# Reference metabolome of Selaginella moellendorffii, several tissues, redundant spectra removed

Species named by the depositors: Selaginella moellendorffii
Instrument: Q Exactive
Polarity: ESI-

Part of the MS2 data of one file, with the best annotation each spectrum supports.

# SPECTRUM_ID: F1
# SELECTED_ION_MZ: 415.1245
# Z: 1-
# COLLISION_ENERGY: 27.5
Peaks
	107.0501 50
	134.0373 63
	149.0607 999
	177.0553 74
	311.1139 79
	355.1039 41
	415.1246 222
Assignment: Ion formula C18H23O11-; adduct and structure open.
Fragment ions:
  m/z 107.0501 C7H7O-
  m/z 149.0607 C9H9O2-
  m/z 177.0553 C10H9O3-
  m/z 311.1139 C15H19O7-
  m/z 355.1039 C16H19O9-
  m/z 415.1246 C18H23O11- precursor

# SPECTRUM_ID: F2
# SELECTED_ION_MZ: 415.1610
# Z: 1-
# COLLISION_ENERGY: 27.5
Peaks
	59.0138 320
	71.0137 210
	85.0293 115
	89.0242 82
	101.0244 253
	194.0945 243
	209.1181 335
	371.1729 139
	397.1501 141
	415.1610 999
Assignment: Ion C19H27O10-, likely [M-H]- of C19H28O10; structure open. Class: Fatty Acyls.
Fragment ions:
  m/z 59.0138 C2H3O2-
  m/z 71.0137 C3H3O2-
  m/z 85.0293 C4H5O2-
  m/z 89.0242 C3H5O3-
  m/z 101.0244 C4H5O3-
  m/z 194.0945 C11H14O3-•
  m/z 209.1181 C12H17O3-
  m/z 371.1729 C18H27O8-
  m/z 397.1501 C19H25O9-
  m/z 415.1610 C19H27O10- precursor

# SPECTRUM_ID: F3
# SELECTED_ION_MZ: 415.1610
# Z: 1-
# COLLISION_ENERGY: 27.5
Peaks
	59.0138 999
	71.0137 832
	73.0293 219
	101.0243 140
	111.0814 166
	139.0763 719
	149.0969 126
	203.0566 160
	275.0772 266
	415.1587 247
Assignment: Ion formula C19H27O10-; adduct and structure open.
Fragment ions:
  m/z 59.0138 C2H3O2-
  m/z 71.0137 C3H3O2-
  m/z 73.0293 C3H5O2-
  m/z 101.0243 C4H5O3-
  m/z 111.0814 C7H11O-
  m/z 139.0763 C8H11O2-
  m/z 149.0969 C10H13O-
  m/z 203.0566 C8H11O6-
  m/z 275.0772 C11H15O8-
  m/z 415.1587 C19H27O10- precursor

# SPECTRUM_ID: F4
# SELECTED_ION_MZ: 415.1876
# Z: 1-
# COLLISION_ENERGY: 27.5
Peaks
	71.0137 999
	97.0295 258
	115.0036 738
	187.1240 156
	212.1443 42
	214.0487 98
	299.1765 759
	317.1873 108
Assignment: Ion formula probably C22H27N2O6-.
Fragment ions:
  m/z 71.0137 C3H3O2-
  m/z 97.0295 C5H5O2-
  m/z 115.0036 C4H3O4-
  m/z 187.1240 C12H15N2-
  m/z 212.1443 C15H18N-
  m/z 299.1765 C18H23N2O2-
  m/z 317.1873 C18H25N2O3-

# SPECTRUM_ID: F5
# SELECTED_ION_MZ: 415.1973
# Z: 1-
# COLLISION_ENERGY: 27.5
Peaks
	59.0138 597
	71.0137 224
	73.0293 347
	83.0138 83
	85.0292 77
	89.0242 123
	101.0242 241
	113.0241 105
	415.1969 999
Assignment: Ion C20H31O9-, likely [M-H]- of C20H32O9; structure open.
Fragment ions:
  m/z 59.0138 C2H3O2-
  m/z 71.0137 C3H3O2-
  m/z 73.0293 C3H5O2-
  m/z 83.0138 C4H3O2-
  m/z 85.0292 C4H5O2-
  m/z 89.0242 C3H5O3-
  m/z 101.0242 C4H5O3-
  m/z 113.0241 C5H5O3-
  m/z 415.1969 C20H31O9- precursor

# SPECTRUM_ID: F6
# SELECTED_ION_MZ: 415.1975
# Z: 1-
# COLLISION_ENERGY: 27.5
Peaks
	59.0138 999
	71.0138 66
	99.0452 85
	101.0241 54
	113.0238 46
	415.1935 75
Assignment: Ion formula C20H31O9-; adduct and structure open.
Fragment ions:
  m/z 59.0138 C2H3O2-
  m/z 71.0138 C3H3O2-
  m/z 99.0452 C5H7O2-
  m/z 101.0241 C4H5O3-
  m/z 113.0238 C5H5O3-
  m/z 415.1935 C20H31O9- precursor

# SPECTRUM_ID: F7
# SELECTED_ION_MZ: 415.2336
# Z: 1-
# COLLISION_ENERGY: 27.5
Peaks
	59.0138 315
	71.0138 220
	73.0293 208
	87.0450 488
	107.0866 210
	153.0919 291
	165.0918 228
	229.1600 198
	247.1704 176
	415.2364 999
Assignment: Ion formula C21H35O8-; adduct and structure open.
Fragment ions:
  m/z 59.0138 C2H3O2-
  m/z 71.0138 C3H3O2-
  m/z 73.0293 C3H5O2-
  m/z 87.0450 C4H7O2-
  m/z 107.0866 C8H11-
  m/z 153.0919 C9H13O2-
  m/z 165.0918 C10H13O2-
  m/z 247.1704 C16H23O2-
  m/z 415.2364 C21H35O8- precursor

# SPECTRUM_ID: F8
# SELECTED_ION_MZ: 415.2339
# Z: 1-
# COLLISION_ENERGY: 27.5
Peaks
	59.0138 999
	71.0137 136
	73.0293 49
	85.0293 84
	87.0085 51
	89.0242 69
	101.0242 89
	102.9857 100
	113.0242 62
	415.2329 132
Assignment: Ion formula C21H35O8-; adduct and structure open.
Fragment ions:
  m/z 59.0138 C2H3O2-
  m/z 71.0137 C3H3O2-
  m/z 73.0293 C3H5O2-
  m/z 85.0293 C4H5O2-
  m/z 87.0085 C3H3O3-
  m/z 89.0242 C3H5O3-
  m/z 101.0242 C4H5O3-
  m/z 113.0242 C5H5O3-
  m/z 415.2329 C21H35O8- precursor
